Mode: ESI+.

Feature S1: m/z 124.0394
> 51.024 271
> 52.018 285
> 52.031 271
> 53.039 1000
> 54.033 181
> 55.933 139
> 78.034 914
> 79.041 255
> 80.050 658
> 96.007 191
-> C6H5NO2, [M+H]+: nicotinic acid or an isomer (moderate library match). O=C(O)c1cccnc1 Alternative with the same formula: Isonicotinic acid (O=C(O)c1ccncc1). Observed at 0.4 min.
Peak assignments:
80.050: C5H6N+
78.034: C5H4N+
53.039: C4H5+
52.018: C3H2N+
51.024: C4H3+

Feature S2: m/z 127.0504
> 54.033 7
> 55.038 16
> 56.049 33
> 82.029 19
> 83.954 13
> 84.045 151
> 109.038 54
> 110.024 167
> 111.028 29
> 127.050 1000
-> [M+H]+ of Thymine (C5H6N2O2); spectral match. Cc1c[nH]c(=O)[nH]c1=O. Observed at 0.5 min.
Peak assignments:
127.050: C5H7N2O2+ (precursor)
110.024: C5H4NO2+
109.038: C5H5N2O+
84.045: C4H6NO+
82.029: C4H4NO+
56.049: C3H6N+
54.033: C3H4N+

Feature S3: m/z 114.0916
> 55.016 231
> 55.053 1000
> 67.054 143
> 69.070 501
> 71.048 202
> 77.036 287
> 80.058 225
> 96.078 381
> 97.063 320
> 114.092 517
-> The ion is C6H12NO+. (p = 1.00). Observed at 1.0 min.
Peak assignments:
114.092: C6H12NO+ (precursor)
71.048: C4H7O+
69.070: C5H9+
67.054: C5H7+
55.053: C4H7+
55.016: C3H3O+

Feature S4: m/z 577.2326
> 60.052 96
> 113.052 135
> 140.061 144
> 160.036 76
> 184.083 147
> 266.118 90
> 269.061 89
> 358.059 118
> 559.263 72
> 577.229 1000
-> Formula C32H33FN2O7 ([M+H]+), rings plus double bonds: 17. No structure assigned. Observed at 1.1 min.
Peak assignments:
577.229: C32H34FN2O7+ (precursor)
113.052: C5H6FN2+

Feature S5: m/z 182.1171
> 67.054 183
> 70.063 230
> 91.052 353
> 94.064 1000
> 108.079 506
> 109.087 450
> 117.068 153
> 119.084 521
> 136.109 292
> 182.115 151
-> Likely formula C10H15NO2 ([M+H]+, ion C10H16NO2+). (p = 0.75). Observed at 1.2 min.
Peak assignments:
182.115: C10H16NO2+ (precursor)
119.084: C9H11+
108.079: C7H10N+
94.064: C6H8N+
91.052: C7H7+
70.063: C4H8N+
67.054: C5H7+

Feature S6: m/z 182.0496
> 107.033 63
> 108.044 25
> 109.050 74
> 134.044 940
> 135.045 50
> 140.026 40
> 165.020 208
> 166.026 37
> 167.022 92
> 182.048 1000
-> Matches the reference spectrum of 6-Methylthioguanine. Formula C6H7N5S, ion [M+H]+, structure CSc1nc(N)nc2[nH]cnc12. Observed at 1.7 min.
Peak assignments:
182.048: C6H8N5S+ (precursor)
134.044: C5H4N5+
109.050: C4H5N4+

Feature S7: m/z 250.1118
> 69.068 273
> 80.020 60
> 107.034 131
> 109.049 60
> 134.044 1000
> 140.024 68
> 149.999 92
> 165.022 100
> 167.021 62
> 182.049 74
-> Likely formula C11H15N5S ([M+H]+, ion C11H16N5S+). (p = 0.94). Observed at 1.7 min.
Peak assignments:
182.049: C6H8N5S+
165.022: C6H5N4S+
134.044: C5H4N5+
109.049: C4H5N4+
107.034: C4H3N4+
Chance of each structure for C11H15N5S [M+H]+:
N-(3-methylbut-2-enyl)-2-methylsulfanyl-7H-purin-6-amine, CSc1nc(NCC=C(C)C)c2[nH]cnc2n1: 0.27
other: 0.73

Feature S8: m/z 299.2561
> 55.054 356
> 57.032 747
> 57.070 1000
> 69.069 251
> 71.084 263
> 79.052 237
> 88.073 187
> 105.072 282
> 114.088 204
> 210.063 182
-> The ion is C18H35O3+. (p = 0.95). Observed at 2.1 min.
Peak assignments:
71.084: C5H11+
69.069: C5H9+
57.070: C4H9+
57.032: C3H5O+
55.054: C4H7+

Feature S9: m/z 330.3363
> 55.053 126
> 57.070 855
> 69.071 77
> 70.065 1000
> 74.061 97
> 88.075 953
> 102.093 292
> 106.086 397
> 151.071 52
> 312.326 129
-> The ion is C20H44NO2+. (p = 1.00). Observed at 2.5 min.
Peak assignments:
312.326: C20H42NO+
69.071: C5H9+
57.070: C4H9+
55.053: C4H7+

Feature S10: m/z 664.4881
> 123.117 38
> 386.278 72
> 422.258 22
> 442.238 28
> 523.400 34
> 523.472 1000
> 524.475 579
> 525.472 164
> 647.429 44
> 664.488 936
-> Level 3: PE 30:0 | C35H70NO8P | [M+H]+. Observed at 2.6 min.
Peak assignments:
664.488: C35H71NO8P+ (precursor)
523.472: C33H63O4+
386.278: C21H41NO3P+

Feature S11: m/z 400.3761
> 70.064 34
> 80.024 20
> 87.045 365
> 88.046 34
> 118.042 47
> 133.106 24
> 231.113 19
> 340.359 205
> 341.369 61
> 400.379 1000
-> The ion is C24H50NO3+. (p = 0.97). Observed at 3.1 min.
Peak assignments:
400.379: C24H50NO3+ (precursor)
340.359: C22H46NO+
87.045: C4H7O2+
70.064: C4H8N+
Chance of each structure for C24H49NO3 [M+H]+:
2-[2-hydroxyethyl(octadecyl)amino]ethyl acetate, CCCCCCCCCCCCCCCCCCN(CCO)CCOC(C)=O: 0.45
other: 0.55

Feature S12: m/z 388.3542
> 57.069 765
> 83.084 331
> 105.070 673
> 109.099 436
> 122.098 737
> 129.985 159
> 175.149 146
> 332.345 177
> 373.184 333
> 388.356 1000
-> The ion is C26H46NO+. (p = 0.93). Observed at 3.2 min.
Peak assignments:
388.356: C26H46NO+ (precursor)
109.099: C8H13+
105.070: C8H9+
83.084: C6H11+
57.069: C4H9+

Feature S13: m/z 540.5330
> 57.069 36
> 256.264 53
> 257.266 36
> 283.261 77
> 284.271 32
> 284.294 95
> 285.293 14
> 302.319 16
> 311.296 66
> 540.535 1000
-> The ion is C34H70NO3+. (p = 0.99). Observed at 3.4 min.
Peak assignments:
540.535: C34H70NO3+ (precursor)
311.296: C20H39O2+
284.294: C18H38NO+
283.261: C18H35O2+
256.264: C16H34NO+
57.069: C4H9+

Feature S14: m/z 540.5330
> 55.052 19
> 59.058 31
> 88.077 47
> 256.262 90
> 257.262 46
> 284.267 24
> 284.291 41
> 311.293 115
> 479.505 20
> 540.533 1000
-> The ion is C34H70NO3+. (p = 0.99). Observed at 3.9 min.
Peak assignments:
540.533: C34H70NO3+ (precursor)
311.293: C20H39O2+
284.291: C18H38NO+
256.262: C16H34NO+
88.077: C4H10NO+

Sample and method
Source: Antarctic bacteria
Acquired on: Agilent QTOF
Medium: ISP4
Treatment: sodium nitroprusside (SNP)
Data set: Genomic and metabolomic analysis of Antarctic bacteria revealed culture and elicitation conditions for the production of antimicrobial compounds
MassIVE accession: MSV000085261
